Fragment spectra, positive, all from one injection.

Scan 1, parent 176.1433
100.932 ... 1
134.096 ... 17 "C9H12N+ (loss of C3H6)"
135.056 ... 1
146.096 ... 1 "C10H12N+ (loss of C2H6)"
153.937 ... 1
160.112 ... 1 "C11H14N+ (loss of CH4)"
176.143 ... 100 "C12H18N+ precursor"
Composition C12H18N+; not identified further. Confidence 1.00. Elutes at 9.2 min.

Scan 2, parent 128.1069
55.935 ... 1
59.931 ... 6
69.070 ... 9 "C5H9+ (loss of C2H5NO)"
70.065 ... 22 "C4H8N+ (loss of C3H6O)"
83.933 ... 1
86.941 ... 2
87.019 ... 2
88.076 ... 6 "C4H10NO+ (loss of C3H4)"
104.952 ... 2
111.092 ... 1
118.967 ... 8
120.965 ... 1
121.955 ... 1
128.107 ... 100 "C7H14NO+ precursor"
Composition C7H14NO+; not identified further. Confidence 0.99. Elutes at 9.2 min.
Candidates for C7H13NO [M+H]+, with the chance of each: 1-acetylpiperidine, CC(=O)N1CCCCC1, p=13%; other, p=87%

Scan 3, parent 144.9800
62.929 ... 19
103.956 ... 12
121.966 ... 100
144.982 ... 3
Not annotated. Elutes at 9.2 min.

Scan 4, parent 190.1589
123.904 ... 1
148.112 ... 17 "C10H14N+ (loss of C3H6)"
149.023 ... 6
174.116 ... 2
174.129 ... 2
190.159 ... 100 "C13H20N+ precursor"
Composition C13H20N+; not identified further. Confidence 1.00. Elutes at 9.3 min.
Candidates for C13H19N [M+H]+, with the chance of each: 3,3-dimethyl-6-propan-2-yl-1,2-dihydroindole, CC(C)c1ccc2c(c1)NCC2(C)C, p=4%; 2-methyl-8-propan-2-yl-1,2,3,4-tetrahydroquinoline, CC1CCc2cccc(C(C)C)c2N1, p=4%; 3,3-dimethyl-7-propan-2-yl-1,2-dihydroindole, CC(C)c1cccc2c1NCC2(C)C, p=4%; other, p=88%

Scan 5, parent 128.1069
59.931 ... 4
61.088 ... 2
69.070 ... 9 "C5H9+ (loss of C2H5NO)"
70.065 ... 22 "C4H8N+ (loss of C3H6O)"
86.941 ... 2
88.076 ... 3 "C4H10NO+ (loss of C3H4)"
93.112 ... 2
104.952 ... 3
118.967 ... 7
119.130 ... 2
128.107 ... 100 "C7H14NO+ precursor"
Composition C7H14NO+; not identified further. Confidence 0.99. Elutes at 9.3 min.
Candidates for C7H13NO [M+H]+, with the chance of each: 1-acetylpiperidine, CC(=O)N1CCCCC1, p=13%; other, p=87%

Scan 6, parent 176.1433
134.096 ... 13 "C9H12N+ (loss of C3H6)"
146.095 ... 1
176.143 ... 100 "C12H18N+ precursor"
Composition C12H18N+; not identified further. Confidence 0.98. Elutes at 9.4 min.

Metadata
Species: Rattus
Mass spectrometer: Q Exactive
Preparation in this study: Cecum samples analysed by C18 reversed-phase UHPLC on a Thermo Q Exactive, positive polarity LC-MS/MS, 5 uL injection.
Material: cecum
Method: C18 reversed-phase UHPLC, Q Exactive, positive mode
Title: SEED - Rat Cecum
Accession: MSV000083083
